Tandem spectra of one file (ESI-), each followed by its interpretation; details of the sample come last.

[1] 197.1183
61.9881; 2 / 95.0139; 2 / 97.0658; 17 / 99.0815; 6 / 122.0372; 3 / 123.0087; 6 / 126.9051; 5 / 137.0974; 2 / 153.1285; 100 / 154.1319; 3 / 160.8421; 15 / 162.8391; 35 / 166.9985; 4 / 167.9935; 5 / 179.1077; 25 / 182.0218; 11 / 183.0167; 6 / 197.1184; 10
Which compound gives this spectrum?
The ion is C11H17O3-. Confidence 1.00. CE 27.5.
Peak formulas, by exact mass: m/z 197.1184 precursor; m/z 179.1077 C11H15O2- (loss of H2O); m/z 153.1285 C10H17O- (loss of CO2); m/z 99.0815 C6H11O- (loss of C5H6O2); m/z 97.0658 C6H9O- (loss of C5H8O2)

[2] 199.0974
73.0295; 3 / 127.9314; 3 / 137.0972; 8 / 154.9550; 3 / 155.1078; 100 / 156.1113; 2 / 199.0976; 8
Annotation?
C10H15O4-; most likely C10H16O4 as [M-H]-. No structure assigned. Confidence 0.99. CE 27.5.
Chance of each structure for C10H16O4 [M-H]-: 2,7-dimethyloct-4-enedioic acid, CC(CC=CCC(C)C(=O)O)C(=O)O, p=0.11; 2,6R-Dimethyl-2E-octen-1,8-dioic acid, CC(=CCCC(C)CC(=O)O)C(=O)O, p=0.07; not listed, p=0.82
Peak formulas, by exact mass: m/z 199.0976 precursor; m/z 155.1078 C9H15O2- (loss of CO2); m/z 137.0972 C9H13O- (loss of CH2O3)

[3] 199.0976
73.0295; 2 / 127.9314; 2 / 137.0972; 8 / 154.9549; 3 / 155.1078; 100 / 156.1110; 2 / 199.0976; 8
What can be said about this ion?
C10H15O4-; most likely C10H16O4 as [M-H]-. No structure assigned. Confidence 1.00. CE 27.5.
Chance of each structure for C10H16O4 [M-H]-: 2,7-dimethyloct-4-enedioic acid, CC(CC=CCC(C)C(=O)O)C(=O)O, p=0.11; 2,6R-Dimethyl-2E-octen-1,8-dioic acid, CC(=CCCC(C)CC(=O)O)C(=O)O, p=0.07; not listed, p=0.82
Peak formulas, by exact mass: m/z 199.0976 precursor; m/z 155.1078 C9H15O2- (loss of CO2); m/z 137.0972 C9H13O- (loss of CH2O3)

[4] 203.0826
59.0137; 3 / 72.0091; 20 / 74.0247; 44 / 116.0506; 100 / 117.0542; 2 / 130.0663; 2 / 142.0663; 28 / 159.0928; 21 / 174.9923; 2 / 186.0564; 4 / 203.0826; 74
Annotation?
C11H12N2O2, seen as [M-H]-. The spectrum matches Tryptophan, NC(Cc1c[nH]c2ccccc12)C(=O)O (MSI level 2). Regioisomers cannot be ruled out by MS2. Compound class: Indoles and derivatives. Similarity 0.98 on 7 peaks. CE 27.5.
Peak formulas, by exact mass: m/z 203.0826 precursor; m/z 186.0564 C11H8NO2- (loss of NH3); m/z 159.0928 C10H11N2- (loss of CO2); m/z 142.0663 C10H8N- (loss of CH3NO2); m/z 130.0663 C9H8N- (loss of C2H3NO2); m/z 116.0506 C8H6N- (loss of C3H5NO2); m/z 74.0247 C2H4NO2- glycinate; m/z 72.0091 C2H2NO2- (loss of C9H9N)

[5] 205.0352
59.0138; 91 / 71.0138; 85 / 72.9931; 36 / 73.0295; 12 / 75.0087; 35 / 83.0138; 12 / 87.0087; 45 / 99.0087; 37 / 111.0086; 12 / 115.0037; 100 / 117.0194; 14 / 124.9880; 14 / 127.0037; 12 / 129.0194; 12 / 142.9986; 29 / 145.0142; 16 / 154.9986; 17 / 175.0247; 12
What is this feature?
The ion is C7H9O7-. Confidence 1.00. CE 27.5.
Peak formulas, by exact mass: m/z 175.0247 C6H7O6- (loss of CH2O); m/z 145.0142 C5H5O5- (loss of C2H4O2); m/z 142.9986 C5H3O5- (loss of C2H6O2); m/z 129.0194 C5H5O4- (loss of C2H4O3); m/z 127.0037 C5H3O4- (loss of C2H6O3); m/z 117.0194 C4H5O4- (loss of C3H4O3); m/z 115.0037 C4H3O4- (loss of C3H6O3); m/z 111.0086 C5H3O3- (loss of C2H6O4); m/z 99.0087 C4H3O3- (loss of C3H6O4); m/z 87.0087 C3H3O3- (loss of C4H6O4); m/z 83.0138 C4H3O2- (loss of C3H6O5); m/z 75.0087 C2H3O3- (loss of C5H6O4); m/z 73.0295 C3H5O2- (loss of C4H4O5); m/z 72.9931 C2HO3- (loss of C5H8O4); m/z 71.0138 C3H3O2- (loss of C4H6O5); m/z 59.0138 C2H3O2- (loss of C5H6O5)

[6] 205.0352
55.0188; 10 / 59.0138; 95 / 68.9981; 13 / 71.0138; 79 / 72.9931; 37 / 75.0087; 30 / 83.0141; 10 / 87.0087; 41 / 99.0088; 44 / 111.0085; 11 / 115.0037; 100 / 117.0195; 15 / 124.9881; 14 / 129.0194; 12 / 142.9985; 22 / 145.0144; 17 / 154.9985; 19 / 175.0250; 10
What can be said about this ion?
The ion is C7H9O7-. Confidence 1.00. CE 27.5.
Peak formulas, by exact mass: m/z 175.0250 C6H7O6- (loss of CH2O); m/z 145.0144 C5H5O5- (loss of C2H4O2); m/z 142.9985 C5H3O5- (loss of C2H6O2); m/z 129.0194 C5H5O4- (loss of C2H4O3); m/z 117.0195 C4H5O4- (loss of C3H4O3); m/z 115.0037 C4H3O4- (loss of C3H6O3); m/z 111.0085 C5H3O3- (loss of C2H6O4); m/z 99.0088 C4H3O3- (loss of C3H6O4); m/z 87.0087 C3H3O3- (loss of C4H6O4); m/z 83.0141 C4H3O2- (loss of C3H6O5); m/z 75.0087 C2H3O3- (loss of C5H6O4); m/z 72.9931 C2HO3- (loss of C5H8O4); m/z 71.0138 C3H3O2- (loss of C4H6O5); m/z 68.9981 C3HO2- (loss of C4H8O5); m/z 59.0138 C2H3O2- (loss of C5H6O5); m/z 55.0188 C3H3O- (loss of C4H6O6)

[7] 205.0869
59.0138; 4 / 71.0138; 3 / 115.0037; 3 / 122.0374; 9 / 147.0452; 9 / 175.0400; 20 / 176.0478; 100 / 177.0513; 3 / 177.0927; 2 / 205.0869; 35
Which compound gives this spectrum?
C12H13O3-; most likely C12H14O3 as [M-H]-. No structure assigned. Confidence 0.99. CE 27.5.
Peak formulas, by exact mass: m/z 205.0869 precursor; m/z 176.0478 C10H8O3-•; m/z 175.0400 C10H7O3- (loss of C2H6); m/z 147.0452 C9H7O2- (loss of C3H6O)

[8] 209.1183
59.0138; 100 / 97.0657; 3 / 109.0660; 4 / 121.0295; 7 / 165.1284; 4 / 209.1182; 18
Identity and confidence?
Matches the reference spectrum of Jasmonic acid. Formula C12H18O3, ion [M-H]-, structure C(=CCC1C(=O)CCC1CC(=O)O)CC. Class: Lipids and lipid-like molecules / Fatty Acyls. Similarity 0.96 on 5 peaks. CE 27.5.
Peak formulas, by exact mass: m/z 209.1182 precursor; m/z 165.1284 C11H17O- (loss of CO2); m/z 109.0660 C7H9O- (loss of C5H8O2); m/z 97.0657 C6H9O- (loss of C6H8O2); m/z 59.0138 C2H3O2- acetate or sugar cross-ring ion

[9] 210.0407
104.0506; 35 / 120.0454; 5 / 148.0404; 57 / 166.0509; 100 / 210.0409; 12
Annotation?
C9H8NO5-; most likely C9H9NO5 as [M-H]-. No structure assigned. Confidence 0.96. CE 27.5.
Chance of each structure for C9H9NO5 [M-H]-: Betalamic acid, O=CC=C1C=C(C(=O)O)NC(C(=O)O)C1, p=0.07; O=C(O)C(=O)C=CC1=CNC(C(=O)O)C1, p=0.06; O=CC(C(=O)O)=C1C=CNC(C(=O)O)C1, p=0.05; not listed, p=0.82
Peak formulas, by exact mass: m/z 210.0409 precursor; m/z 166.0509 C8H8NO3- (loss of CO2); m/z 148.0404 C8H6NO2- (loss of CH2O3); m/z 120.0454 C7H6NO- (loss of C2H2O4); m/z 104.0506 C7H6N- (loss of C2H2O5)

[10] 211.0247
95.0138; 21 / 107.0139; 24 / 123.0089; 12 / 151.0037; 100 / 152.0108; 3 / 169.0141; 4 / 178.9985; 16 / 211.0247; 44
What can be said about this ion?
The ion is C9H7O6-. Confidence 1.00. CE 27.5.
Peak formulas, by exact mass: m/z 211.0247 precursor; m/z 169.0141 C7H5O5- (loss of C2H2O); m/z 95.0138 C5H3O2- (loss of C4H4O4)

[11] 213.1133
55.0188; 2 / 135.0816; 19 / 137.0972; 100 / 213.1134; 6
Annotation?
C11H17O4-; most likely C11H18O4 as [M-H]-. No structure assigned. Confidence 0.99. CE 27.5.
Peak formulas, by exact mass: m/z 213.1134 precursor; m/z 137.0972 C9H13O- (loss of C2H4O3); m/z 135.0816 C9H11O- (loss of C2H6O3)

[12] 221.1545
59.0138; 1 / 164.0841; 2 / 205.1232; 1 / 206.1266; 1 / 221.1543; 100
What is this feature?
C14H21O2-; most likely C14H22O2 as [M-H]-. No structure assigned. Confidence 0.98. CE 27.5.
Chance of each structure for C14H22O2 [M-H]-: 2,5-Di-tert-butylhydroquinone, CC(C)(C)c1cc(O)c(C(C)(C)C)cc1O, p=0.37; 2,6-Di-tert-butylhydroquinone, CC(C)(C)c1cc(O)cc(C(C)(C)C)c1O, p=0.31; 4,5-ditert-butylbenzene-1,2-diol, CC(C)(C)c1cc(O)c(O)cc1C(C)(C)C, p=0.07; not listed, p=0.25
Peak formulas, by exact mass: m/z 221.1543 precursor; m/z 205.1232 C13H17O2- (loss of CH4); m/z 164.0841 C10H12O2-•; m/z 59.0138 C2H3O2- (loss of C12H18)

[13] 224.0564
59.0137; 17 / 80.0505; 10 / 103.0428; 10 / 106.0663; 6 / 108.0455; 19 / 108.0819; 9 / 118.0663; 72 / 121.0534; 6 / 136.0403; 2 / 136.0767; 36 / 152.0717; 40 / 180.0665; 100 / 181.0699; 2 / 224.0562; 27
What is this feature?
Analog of 3-[5-acetyl-4-(carboxymethyl)-1H-pyrrol-3-yl]propanoic acid (CC(=O)c1[nH]cc(CCC(=O)O)c1CC(=O)O); mass difference -14.0157, -CH2. 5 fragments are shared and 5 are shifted. Likely C10H11NO5, observed as [M-H]-. Likely change: one CH2 fewer (demethylated form or lower homolog). The scaffold is a hypothesis. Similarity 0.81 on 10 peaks. CE 27.5.
Peak formulas, by exact mass: m/z 224.0562 precursor; m/z 180.0665 C9H10NO3- (loss of CO2); m/z 152.0717 C8H10NO2- (loss of C2O3); m/z 136.0767 C8H10NO- (loss of C2O4); m/z 118.0663 C8H8N- (loss of C2H2O5); m/z 108.0819 C7H10N- (loss of C3O5); m/z 108.0455 C6H6NO- (loss of C4H4O4); m/z 106.0663 C7H8N- (loss of C3H2O5); m/z 80.0505 C5H6N- (loss of C5H4O5); m/z 59.0137 C2H3O2- (loss of C8H7NO3)

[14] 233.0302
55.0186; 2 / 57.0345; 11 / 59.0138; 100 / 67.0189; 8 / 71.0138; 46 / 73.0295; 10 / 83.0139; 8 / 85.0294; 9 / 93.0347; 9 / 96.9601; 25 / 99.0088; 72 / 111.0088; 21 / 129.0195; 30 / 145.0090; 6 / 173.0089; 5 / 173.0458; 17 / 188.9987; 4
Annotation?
C8H9O8-; most likely C8H10O8 as [M-H]-. No structure assigned. Confidence 0.97. CE 27.5.
Peak formulas, by exact mass: m/z 173.0089 C6H5O6- (loss of C2H4O2); m/z 129.0195 C5H5O4- (loss of C3H4O4); m/z 111.0088 C5H3O3- (loss of C3H6O5); m/z 99.0088 C4H3O3- (loss of C4H6O5); m/z 93.0347 C6H5O- (loss of C2H4O7); m/z 85.0294 C4H5O2- (loss of C4H4O6); m/z 83.0139 C4H3O2- (loss of C4H6O6); m/z 73.0295 C3H5O2- (loss of C5H4O6); m/z 71.0138 C3H3O2- (loss of C5H6O6); m/z 67.0189 C4H3O- (loss of C4H6O7); m/z 59.0138 C2H3O2- (loss of C6H6O6); m/z 57.0345 C3H5O- (loss of C5H4O7)

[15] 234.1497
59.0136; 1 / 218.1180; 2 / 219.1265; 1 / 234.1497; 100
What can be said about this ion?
C14H20NO2-; most likely C14H21NO2 as [M-H]-. No structure assigned. Confidence 0.91. CE 27.5.
Chance of each structure for C14H21NO2 [M-H]-: 2,6-ditert-butyl-4-nitrosophenol, CC(C)(C)c1cc(N=O)cc(C(C)(C)C)c1O, p=0.41; not listed, p=0.59
Peak formulas, by exact mass: m/z 234.1497 precursor; m/z 219.1265 C13H17NO2-•; m/z 218.1180 C13H16NO2- (loss of CH4); m/z 59.0136 C2H3O2- (loss of C12H17N)

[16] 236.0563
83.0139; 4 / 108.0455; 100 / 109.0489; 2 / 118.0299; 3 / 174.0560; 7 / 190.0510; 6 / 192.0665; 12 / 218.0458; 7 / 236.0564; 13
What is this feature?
The ion is C11H10NO5-. Confidence 1.00. CE 27.5.
Peak formulas, by exact mass: m/z 236.0564 precursor; m/z 218.0458 C11H8NO4- (loss of H2O); m/z 192.0665 C10H10NO3- (loss of CO2); m/z 190.0510 C10H8NO3- (loss of CH2O2); m/z 174.0560 C10H8NO2- (loss of CH2O3); m/z 108.0455 C6H6NO- (loss of C5H4O4); m/z 83.0139 C4H3O2- (loss of C7H7NO3)

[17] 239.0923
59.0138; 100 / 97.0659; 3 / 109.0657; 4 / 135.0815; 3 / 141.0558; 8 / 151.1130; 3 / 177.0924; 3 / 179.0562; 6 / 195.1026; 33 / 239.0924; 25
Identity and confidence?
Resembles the [M-H]- spectrum of 12-hydroxyjasmonic acid (O=C(O)CC1CCC(=O)C1CC=CCCO, m/z 225.1132); the precursor differs by +O -H2. 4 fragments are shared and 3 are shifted. Likely C12H16O5, observed as [M-H]-. Suggests CH2 oxidized to a carbonyl. Treat the relationship as a lead only. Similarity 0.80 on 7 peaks. CE 27.5.
Peak formulas, by exact mass: m/z 239.0924 precursor; m/z 195.1026 C11H15O3- (loss of CO2); m/z 177.0924 C11H13O2- (loss of CH2O3); m/z 151.1130 C10H15O- (loss of C2O4); m/z 135.0815 C9H11O- (loss of C3H4O4); m/z 97.0659 C6H9O- (loss of C6H6O4); m/z 59.0138 C2H3O2- (loss of C10H12O3)

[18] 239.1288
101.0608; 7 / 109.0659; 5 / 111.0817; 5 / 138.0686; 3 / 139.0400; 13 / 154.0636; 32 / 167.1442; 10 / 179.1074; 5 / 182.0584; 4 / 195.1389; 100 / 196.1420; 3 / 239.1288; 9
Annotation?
The ion is C13H19O4-. Confidence 0.99. CE 27.5.
Peak formulas, by exact mass: m/z 239.1288 precursor; m/z 195.1389 C12H19O2- (loss of CO2); m/z 179.1074 C11H15O2- (loss of C2H4O2); m/z 167.1442 C11H19O- (loss of C2O3); m/z 154.0636 C8H10O3-•; m/z 139.0400 C7H7O3- (loss of C6H12O); m/z 111.0817 C7H11O- (loss of C6H8O3); m/z 109.0659 C7H9O- (loss of C6H10O3); m/z 101.0608 C5H9O2- (loss of C8H10O2)

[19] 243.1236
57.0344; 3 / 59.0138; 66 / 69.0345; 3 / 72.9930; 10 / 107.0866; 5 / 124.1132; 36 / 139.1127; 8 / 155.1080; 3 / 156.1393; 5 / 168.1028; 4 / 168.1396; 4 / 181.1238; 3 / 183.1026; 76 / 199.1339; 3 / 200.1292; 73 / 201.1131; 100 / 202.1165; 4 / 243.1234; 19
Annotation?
The ion is C12H19O5-. Confidence 1.00. CE 27.5.
Peak formulas, by exact mass: m/z 243.1234 precursor; m/z 201.1131 C10H17O4- (loss of C2H2O); m/z 183.1026 C10H15O3- (loss of C2H4O2); m/z 139.1127 C9H15O- (loss of C3H4O4); m/z 107.0866 C8H11- (loss of C4H8O5); m/z 72.9930 C2HO3- (loss of C10H18O2); m/z 59.0138 C2H3O2- (loss of C10H16O3)

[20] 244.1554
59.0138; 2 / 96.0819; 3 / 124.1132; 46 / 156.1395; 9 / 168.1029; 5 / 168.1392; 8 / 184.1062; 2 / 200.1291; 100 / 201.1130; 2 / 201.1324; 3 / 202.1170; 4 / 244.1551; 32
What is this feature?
C12H22NO4-; most likely C12H23NO4 as [M-H]-. No structure assigned. Likely class: Carboxylic acids and derivatives. Confidence 0.98. CE 27.5.
Peak formulas, by exact mass: m/z 244.1551 precursor; m/z 200.1291 C10H18NO3- (loss of C2H4O); m/z 168.1392 C10H18NO- (loss of C2H4O3); m/z 168.1029 C9H14NO2- (loss of C3H8O2); m/z 156.1395 C9H18NO- (loss of C3H4O3); m/z 124.1132 C8H14N- (loss of C4H8O4)

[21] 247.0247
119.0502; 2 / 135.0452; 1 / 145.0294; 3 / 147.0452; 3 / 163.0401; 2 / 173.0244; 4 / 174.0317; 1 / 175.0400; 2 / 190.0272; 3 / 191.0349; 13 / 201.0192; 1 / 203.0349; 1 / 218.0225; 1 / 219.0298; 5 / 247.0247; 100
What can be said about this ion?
The ion is C12H7O6-. Confidence 1.00. CE 27.5.
Peak formulas, by exact mass: m/z 247.0247 precursor; m/z 219.0298 C11H7O5- (loss of CO); m/z 203.0349 C11H7O4- (loss of CO2); m/z 191.0349 C10H7O4- (loss of C2O2); m/z 190.0272 C10H6O4-•; m/z 175.0400 C10H7O3- (loss of C2O3); m/z 163.0401 C9H7O3- (loss of C3O3); m/z 147.0452 C9H7O2- (loss of C3O4); m/z 145.0294 C9H5O2- (loss of C3H2O4)

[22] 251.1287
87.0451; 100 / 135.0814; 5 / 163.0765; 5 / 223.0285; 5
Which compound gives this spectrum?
The ion is C14H19O4-. Confidence 0.96. CE 27.5.
Peak formulas, by exact mass: m/z 163.0765 C10H11O2- (loss of C4H8O2); m/z 135.0814 C9H11O- (loss of C5H8O3); m/z 87.0451 C4H7O2- (loss of C10H12O2)

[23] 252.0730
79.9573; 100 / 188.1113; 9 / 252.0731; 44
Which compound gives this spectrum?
C9H18NO3S2-; most likely C9H19NO3S2 as [M-H]-. No structure assigned. Confidence 0.92. CE 27.5.
Chance of each structure for C9H19NO3S2 [M-H]-: O=S(=O)(O)SCCNCCCCC1CC1 (in silico), p=0.07; CCCCN(CCCC)C(=S)S(=O)(=O)O (in silico), p=0.05; O=S(=O)(O)SCCNCCC1CCCC1 (in silico), p=0.03; not listed, p=0.85
Peak formulas, by exact mass: m/z 252.0731 precursor; m/z 188.1113 C9H18NOS- (loss of O2S)

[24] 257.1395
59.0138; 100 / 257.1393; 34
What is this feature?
C13H21O5-; most likely C13H22O5 as [M-H]-. No structure assigned. Confidence 0.96. CE 27.5.
Peak formulas, by exact mass: m/z 257.1393 precursor; m/z 59.0138 C2H3O2- (loss of C11H18O3)

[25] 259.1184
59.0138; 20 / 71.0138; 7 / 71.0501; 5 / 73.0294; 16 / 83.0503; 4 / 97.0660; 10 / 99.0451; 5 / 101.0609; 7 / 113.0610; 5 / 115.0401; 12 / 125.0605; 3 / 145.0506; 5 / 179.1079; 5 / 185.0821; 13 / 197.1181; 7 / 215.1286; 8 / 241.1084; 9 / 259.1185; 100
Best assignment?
The ion is C12H19O6-. Confidence 1.00. CE 27.5.
Peak formulas, by exact mass: m/z 259.1185 precursor; m/z 241.1084 C12H17O5- (loss of H2O); m/z 215.1286 C11H19O4- (loss of CO2); m/z 197.1181 C11H17O3- (loss of CH2O3); m/z 185.0821 C9H13O4- (loss of C3H6O2); m/z 179.1079 C11H15O2- (loss of CH4O4); m/z 145.0506 C6H9O4- (loss of C6H10O2); m/z 125.0605 C7H9O2- (loss of C5H10O4); m/z 115.0401 C5H7O3- (loss of C7H12O3); m/z 113.0610 C6H9O2- (loss of C6H10O4); m/z 101.0609 C5H9O2- (loss of C7H10O4); m/z 99.0451 C5H7O2- (loss of C7H12O4); m/z 97.0660 C6H9O- (loss of C6H10O5); m/z 83.0503 C5H7O- (loss of C7H12O5); m/z 73.0294 C3H5O2- (loss of C9H14O4); m/z 71.0501 C4H7O- (loss of C8H12O5); m/z 71.0138 C3H3O2- (loss of C9H16O4); m/z 59.0138 C2H3O2-

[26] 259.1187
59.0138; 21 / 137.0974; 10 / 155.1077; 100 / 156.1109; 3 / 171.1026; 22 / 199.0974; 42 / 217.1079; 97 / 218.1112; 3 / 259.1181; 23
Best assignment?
The ion is C12H19O6-. Confidence 1.00. CE 27.5.
Peak formulas, by exact mass: m/z 259.1181 precursor; m/z 217.1079 C10H17O5- (loss of C2H2O); m/z 199.0974 C10H15O4- (loss of C2H4O2); m/z 171.1026 C9H15O3- (loss of C3H4O3); m/z 155.1077 C9H15O2- (loss of C3H4O4); m/z 137.0974 C9H13O- (loss of C3H6O5); m/z 59.0138 C2H3O2-

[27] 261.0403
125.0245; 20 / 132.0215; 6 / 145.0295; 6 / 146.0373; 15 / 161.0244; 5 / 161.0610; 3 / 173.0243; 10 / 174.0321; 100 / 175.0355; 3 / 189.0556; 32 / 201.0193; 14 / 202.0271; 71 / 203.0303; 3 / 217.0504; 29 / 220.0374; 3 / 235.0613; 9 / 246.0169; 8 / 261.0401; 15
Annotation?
The ion is C13H9O6-. Confidence 1.00. CE 27.5.
Peak formulas, by exact mass: m/z 261.0401 precursor; m/z 217.0504 C12H9O4- (loss of CO2); m/z 202.0271 C11H6O4-•; m/z 189.0556 C11H9O3- (loss of C2O3); m/z 174.0321 C10H6O3-•; m/z 161.0244 C9H5O3- (loss of C4H4O3); m/z 146.0373 C9H6O2-•; m/z 145.0295 C9H5O2- (loss of C4H4O4); m/z 125.0245 C6H5O3- (loss of C7H4O3)

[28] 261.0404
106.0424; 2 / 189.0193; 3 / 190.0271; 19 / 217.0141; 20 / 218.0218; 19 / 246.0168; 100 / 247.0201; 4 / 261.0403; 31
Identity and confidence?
C13H9O6-; most likely C13H10O6 as [M-H]-. No structure assigned. Confidence 0.99. CE 27.5.
Chance of each structure for C13H10O6 [M-H]-: COc1c(O)c(O)cc2c1oc1cc(C)oc(=O)c12, p=0.16; not listed, p=0.84
Peak formulas, by exact mass: m/z 261.0403 precursor; m/z 218.0218 C11H6O5-•; m/z 190.0271 C10H6O4-•

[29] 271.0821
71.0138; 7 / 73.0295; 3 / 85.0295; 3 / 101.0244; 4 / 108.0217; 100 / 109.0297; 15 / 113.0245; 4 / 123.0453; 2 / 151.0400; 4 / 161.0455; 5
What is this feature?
C12H16O7, seen as [M-H]-. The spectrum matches Arbutin, OCC1OC(Oc2ccc(O)cc2)C(O)C(O)C1O (MSI level 2). Isomers are not excluded. Compound class: Organooxygen compounds. CE 27.5.
Peak formulas, by exact mass: m/z 161.0455 C6H9O5- (loss of C6H6O2); m/z 151.0400 C8H7O3- (loss of C4H8O4); m/z 123.0453 C7H7O2- (loss of C5H8O5); m/z 113.0245 C5H5O3- (loss of C7H10O4); m/z 109.0297 C6H5O2- (loss of C6H10O5); m/z 108.0217 C6H4O2-•; m/z 101.0244 C4H5O3- (loss of C8H10O4); m/z 85.0295 C4H5O2- (loss of C8H10O5); m/z 73.0295 C3H5O2- (loss of C9H10O5); m/z 71.0138 C3H3O2-

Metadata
Study organism: Bergenia purpurascens
Mass spectrometer: Q Exactive
Dataset: Reference metabolome of Bergenia purpurascens, several tissues, redundant spectra removed
